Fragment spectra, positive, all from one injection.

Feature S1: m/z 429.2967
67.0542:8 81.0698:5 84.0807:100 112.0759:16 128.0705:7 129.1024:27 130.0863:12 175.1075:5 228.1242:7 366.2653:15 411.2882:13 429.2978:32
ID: Best ion formula, uncertain: C22H41N2O6+. Estimated probability 0.81. It comes off at 7.3 min.
Peaks:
  429.2978 C22H41N2O6+ precursor
  366.2653 C21H36NO4+ (CH5NO2 lost)
  175.1075 C7H15N2O3+
  130.0863 C6H12NO2+
  129.1024 C6H13N2O+
  128.0705 C6H10NO2+
  112.0759 C6H10NO+
  84.0807 C5H10N+
  81.0698 C6H9+
  67.0542 C5H7+

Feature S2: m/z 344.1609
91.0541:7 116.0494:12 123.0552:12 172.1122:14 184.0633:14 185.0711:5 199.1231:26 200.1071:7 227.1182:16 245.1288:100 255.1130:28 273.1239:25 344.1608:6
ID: Ion C18H22N3O4+, likely [M+H]+ of C18H21N3O4; structure open. Likely class: Carboxylic acids and derivatives. Estimated probability 0.96. It comes off at 7.4 min.
Peaks:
  344.1608 C18H22N3O4+ precursor
  273.1239 C15H17N2O3+ (C3H5NO lost)
  255.1130 C15H15N2O2+ (C3H7NO2 lost)
  245.1288 C14H17N2O2+ (C4H5NO2 lost)
  227.1182 C14H15N2O+
  200.1071 C13H14NO+
  199.1231 C13H15N2+
  185.0711 C11H9N2O+
  184.0633 C11H8N2O+•
  172.1122 C12H14N+
  123.0552 C6H7N2O+
  116.0494 C8H6N+
  91.0541 C7H7+

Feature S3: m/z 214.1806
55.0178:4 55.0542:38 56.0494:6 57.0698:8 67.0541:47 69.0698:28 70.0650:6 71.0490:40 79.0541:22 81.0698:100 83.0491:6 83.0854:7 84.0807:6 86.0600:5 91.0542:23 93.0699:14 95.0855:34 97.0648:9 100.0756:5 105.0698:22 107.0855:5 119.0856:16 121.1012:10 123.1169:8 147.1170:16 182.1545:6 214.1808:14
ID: The ion is C12H24NO2+. Estimated probability 1.00. It comes off at 7.4 min.
Peaks:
  214.1808 C12H24NO2+ precursor
  182.1545 C11H20NO+ (CH4O lost)
  147.1170 C11H15+ (CH9NO2 lost)
  123.1169 C9H15+ (C3H9NO2 lost)
  121.1012 C9H13+ (C3H11NO2 lost)
  119.0856 C9H11+ (C3H13NO2 lost)
  107.0855 C8H11+
  105.0698 C8H9+
  100.0756 C5H10NO+
  97.0648 C6H9O+
  95.0855 C7H11+
  93.0699 C7H9+
  91.0542 C7H7+
  86.0600 C4H8NO+
  84.0807 C5H10N+
  83.0854 C6H11+
  83.0491 C5H7O+
  81.0698 C6H9+
  79.0541 C6H7+
  71.0490 C4H7O+
  70.0650 C4H8N+
  69.0698 C5H9+
  67.0541 C5H7+
  57.0698 C4H9+
  56.0494 C3H6N+
  55.0542 C4H7+
  55.0178 C3H3O+

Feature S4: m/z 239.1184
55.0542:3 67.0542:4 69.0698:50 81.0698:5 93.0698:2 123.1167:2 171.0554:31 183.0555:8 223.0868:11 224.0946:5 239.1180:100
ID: Ion C15H15N2O+, likely [M+H]+ of C15H14N2O; structure open. Estimated probability 0.95. It comes off at 7.4 min.
Peaks:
  239.1180 C15H15N2O+ precursor
  224.0946 C14H12N2O+•
  223.0868 C14H11N2O+ (CH4 lost)
  183.0555 C11H7N2O+ (C4H8 lost)
  171.0554 C10H7N2O+ (C5H8 lost)
  93.0698 C7H9+
  81.0698 C6H9+
  69.0698 C5H9+
  67.0542 C5H7+
  55.0542 C4H7+

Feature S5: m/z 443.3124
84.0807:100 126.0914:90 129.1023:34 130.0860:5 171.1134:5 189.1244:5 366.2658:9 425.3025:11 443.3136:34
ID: Ion C23H43N2O6+, likely [M+H]+ of C23H42N2O6; structure open. Likely class: Carboxylic acids and derivatives. Estimated probability 0.90. It comes off at 7.4 min.
Peaks:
  443.3136 C23H43N2O6+ precursor
  425.3025 C23H41N2O5+ (H2O lost)
  171.1134 C8H15N2O2+
  130.0860 C6H12NO2+
  129.1023 C6H13N2O+
  126.0914 C7H12NO+
  84.0807 C5H10N+

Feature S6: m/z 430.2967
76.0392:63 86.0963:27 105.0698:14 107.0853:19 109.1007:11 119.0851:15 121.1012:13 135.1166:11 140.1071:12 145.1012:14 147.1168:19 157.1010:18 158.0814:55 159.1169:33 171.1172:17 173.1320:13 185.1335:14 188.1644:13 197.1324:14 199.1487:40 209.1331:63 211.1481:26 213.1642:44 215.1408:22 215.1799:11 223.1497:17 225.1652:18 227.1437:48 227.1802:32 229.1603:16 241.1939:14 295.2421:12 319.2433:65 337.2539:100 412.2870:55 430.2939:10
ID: C26H43NO6, seen as [M+H-2H2O]+. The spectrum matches glycocholic acid, CC(CCC(=O)NCC(=O)O)C1CCC2C3C(O)CC4CC(O)CCC4(C)C3CC(O)C12C (MSI level 2). It comes off at 7.4 min.
Peaks:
  430.2939 C26H40NO4+ precursor
  337.2539 C24H33O+ (C2H7NO3 lost)
  319.2433 C24H31+
  295.2421 C22H31+
  241.1939 C18H25+
  227.1802 C17H23+
  227.1437 C16H19O+
  213.1642 C16H21+
  211.1481 C16H19+
  209.1331 C16H17+
  199.1487 C15H19+
  197.1324 C15H17+
  173.1320 C13H17+
  171.1172 C13H15+
  159.1169 C12H15+
  158.0814 C7H12NO3+ from *C(C)CCC(=O)NCC(=O)O
  157.1010 C12H13+
  147.1168 C11H15+
  145.1012 C11H13+
  135.1166 C10H15+
  121.1012 C9H13+
  119.0851 C9H11+
  109.1007 C8H13+
  107.0853 C8H11+
  105.0698 C8H9+
  76.0392 C2H6NO2+

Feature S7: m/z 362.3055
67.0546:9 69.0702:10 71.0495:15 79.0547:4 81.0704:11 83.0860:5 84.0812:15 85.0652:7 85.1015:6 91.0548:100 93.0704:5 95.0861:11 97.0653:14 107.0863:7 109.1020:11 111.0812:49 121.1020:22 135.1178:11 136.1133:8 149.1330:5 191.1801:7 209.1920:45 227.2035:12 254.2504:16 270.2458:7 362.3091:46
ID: The ion is C23H40NO2+. Likely class: Benzene and substituted derivatives. Estimated probability 1.00. It comes off at 7.5 min.
Peaks:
  362.3091 C23H40NO2+ precursor
  191.1801 C14H23+
  149.1330 C11H17+
  121.1020 C9H13+
  111.0812 C7H11O+
  109.1020 C8H13+
  107.0863 C8H11+
  97.0653 C6H9O+
  95.0861 C7H11+
  93.0704 C7H9+
  91.0548 C7H7+
  85.1015 C6H13+
  85.0652 C5H9O+
  84.0812 C5H10N+
  83.0860 C6H11+
  81.0704 C6H9+
  79.0547 C6H7+
  71.0495 C4H7O+
  69.0702 C5H9+
  67.0546 C5H7+

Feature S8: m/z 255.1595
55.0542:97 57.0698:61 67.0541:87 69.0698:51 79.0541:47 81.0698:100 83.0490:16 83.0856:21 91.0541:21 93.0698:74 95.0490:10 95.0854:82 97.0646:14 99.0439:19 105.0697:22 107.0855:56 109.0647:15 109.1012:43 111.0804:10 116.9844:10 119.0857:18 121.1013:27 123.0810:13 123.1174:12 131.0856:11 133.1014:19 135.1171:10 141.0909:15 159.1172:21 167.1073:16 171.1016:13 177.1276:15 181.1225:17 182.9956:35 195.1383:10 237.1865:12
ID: The ion is C14H23O4+. Estimated probability 0.99. It comes off at 7.5 min.
Peaks:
  195.1383 C12H19O2+ (C2H4O2 lost)
  181.1225 C11H17O2+ (C3H6O2 lost)
  177.1276 C12H17O+ (C2H6O3 lost)
  171.1016 C9H15O3+ (C5H8O lost)
  167.1073 C10H15O2+ (C4H8O2 lost)
  159.1172 C12H15+ (C2H8O4 lost)
  141.0909 C8H13O2+
  135.1171 C10H15+
  133.1014 C10H13+
  131.0856 C10H11+
  123.1174 C9H15+
  123.0810 C8H11O+
  121.1013 C9H13+
  119.0857 C9H11+
  111.0804 C7H11O+
  109.1012 C8H13+
  109.0647 C7H9O+
  107.0855 C8H11+
  105.0697 C8H9+
  99.0439 C5H7O2+
  97.0646 C6H9O+
  95.0854 C7H11+
  95.0490 C6H7O+
  93.0698 C7H9+
  91.0541 C7H7+
  83.0856 C6H11+
  83.0490 C5H7O+
  81.0698 C6H9+
  79.0541 C6H7+
  69.0698 C5H9+
  67.0541 C5H7+
  57.0698 C4H9+
  55.0542 C4H7+

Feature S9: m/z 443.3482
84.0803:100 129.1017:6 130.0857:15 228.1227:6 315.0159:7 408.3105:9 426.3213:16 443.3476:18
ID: The ion is C24H47N2O5+. Likely class: Carboxylic acids and derivatives. Estimated probability 1.00. It comes off at 7.5 min.
Peaks:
  443.3476 C24H47N2O5+ precursor
  426.3213 C24H44NO5+ (NH3 lost)
  408.3105 C24H42NO4+ (H2O + NH3 lost)
  228.1227 C11H18NO4+
  130.0857 C6H12NO2+
  129.1017 C6H13N2O+
  84.0803 C5H10N+

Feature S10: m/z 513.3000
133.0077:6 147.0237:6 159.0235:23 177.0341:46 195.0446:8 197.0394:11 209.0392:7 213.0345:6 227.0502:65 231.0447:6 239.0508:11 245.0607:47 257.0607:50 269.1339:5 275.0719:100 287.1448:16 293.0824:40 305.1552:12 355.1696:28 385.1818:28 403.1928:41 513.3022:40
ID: No confident match or formula. It comes off at 7.5 min.

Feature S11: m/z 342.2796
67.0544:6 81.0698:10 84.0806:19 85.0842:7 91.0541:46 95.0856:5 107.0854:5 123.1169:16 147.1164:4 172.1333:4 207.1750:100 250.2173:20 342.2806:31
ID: The ion is C23H36NO+. Estimated probability 0.98. It comes off at 7.6 min.
Peaks:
  342.2806 C23H36NO+ precursor
  250.2173 C16H28NO+ (C7H8 lost)
  207.1750 C14H23O+
  147.1164 C11H15+
  123.1169 C9H15+
  107.0854 C8H11+
  95.0856 C7H11+
  91.0541 C7H7+
  84.0806 C5H10N+
  81.0698 C6H9+
  67.0544 C5H7+

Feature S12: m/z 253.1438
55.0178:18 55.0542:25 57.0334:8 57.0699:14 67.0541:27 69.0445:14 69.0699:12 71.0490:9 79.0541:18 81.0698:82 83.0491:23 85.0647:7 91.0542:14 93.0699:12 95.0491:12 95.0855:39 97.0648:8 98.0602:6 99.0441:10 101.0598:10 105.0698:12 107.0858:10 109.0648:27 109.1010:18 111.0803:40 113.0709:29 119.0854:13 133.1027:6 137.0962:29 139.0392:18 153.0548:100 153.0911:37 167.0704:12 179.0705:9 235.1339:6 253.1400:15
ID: The ion is C14H21O4+. Estimated probability 1.00. It comes off at 7.6 min.
Peaks:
  179.0705 C10H11O3+ (C4H10O lost)
  167.0704 C9H11O3+ (C5H10O lost)
  153.0911 C9H13O2+
  153.0548 C8H9O3+
  139.0392 C7H7O3+
  137.0962 C9H13O+
  119.0854 C9H11+
  111.0803 C7H11O+
  109.1010 C8H13+
  109.0648 C7H9O+
  107.0858 C8H11+
  105.0698 C8H9+
  101.0598 C5H9O2+
  99.0441 C5H7O2+
  97.0648 C6H9O+
  95.0855 C7H11+
  95.0491 C6H7O+
  93.0699 C7H9+
  91.0542 C7H7+
  85.0647 C5H9O+
  83.0491 C5H7O+
  81.0698 C6H9+
  79.0541 C6H7+
  71.0490 C4H7O+
  69.0699 C5H9+
  67.0541 C5H7+
  57.0699 C4H9+
  57.0334 C3H5O+
  55.0542 C4H7+
  55.0178 C3H3O+

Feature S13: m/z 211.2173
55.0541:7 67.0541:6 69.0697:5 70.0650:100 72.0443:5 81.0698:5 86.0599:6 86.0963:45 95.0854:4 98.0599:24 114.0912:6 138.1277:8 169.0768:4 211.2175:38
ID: The ion is C13H27N2+. Estimated probability 0.98. It comes off at 7.6 min.
Peaks:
  211.2175 C13H27N2+ precursor
  138.1277 C9H16N+ (C4H11N lost)
  95.0854 C7H11+
  86.0963 C5H12N+
  81.0698 C6H9+
  70.0650 C4H8N+
  69.0697 C5H9+
  67.0541 C5H7+
  55.0541 C4H7+

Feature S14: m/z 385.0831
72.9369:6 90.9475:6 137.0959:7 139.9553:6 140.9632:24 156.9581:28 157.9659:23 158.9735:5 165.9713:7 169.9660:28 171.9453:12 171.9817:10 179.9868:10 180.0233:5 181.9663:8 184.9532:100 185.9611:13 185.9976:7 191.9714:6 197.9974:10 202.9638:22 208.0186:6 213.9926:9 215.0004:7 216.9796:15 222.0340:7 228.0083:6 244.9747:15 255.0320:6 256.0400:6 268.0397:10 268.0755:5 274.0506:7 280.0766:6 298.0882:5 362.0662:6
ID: No confident match or formula. It comes off at 7.6 min.

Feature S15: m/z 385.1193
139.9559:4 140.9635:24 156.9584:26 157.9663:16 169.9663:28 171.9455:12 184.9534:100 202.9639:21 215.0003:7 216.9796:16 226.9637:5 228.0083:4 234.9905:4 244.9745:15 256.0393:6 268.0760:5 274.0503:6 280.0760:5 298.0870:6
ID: No annotation. It comes off at 7.7 min.

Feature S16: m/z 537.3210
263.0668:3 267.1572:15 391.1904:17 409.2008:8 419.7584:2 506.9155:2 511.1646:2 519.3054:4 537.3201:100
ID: No annotation. It comes off at 7.7 min.

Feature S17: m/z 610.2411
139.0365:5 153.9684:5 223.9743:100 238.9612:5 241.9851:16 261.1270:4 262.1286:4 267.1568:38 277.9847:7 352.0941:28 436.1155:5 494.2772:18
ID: Not annotated. It comes off at 7.7 min.

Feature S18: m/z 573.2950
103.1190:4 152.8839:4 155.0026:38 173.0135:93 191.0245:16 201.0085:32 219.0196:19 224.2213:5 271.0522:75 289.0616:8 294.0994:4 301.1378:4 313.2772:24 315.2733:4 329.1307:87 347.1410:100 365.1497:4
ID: Unassigned. It comes off at 7.7 min.

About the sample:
Organism or sample type: Streptomyces coelicolor
Mass spectrometer: Orbitrap ID-X
Extract: butanol
Method: Orbitrap ID-X LC-MS/MS
Title: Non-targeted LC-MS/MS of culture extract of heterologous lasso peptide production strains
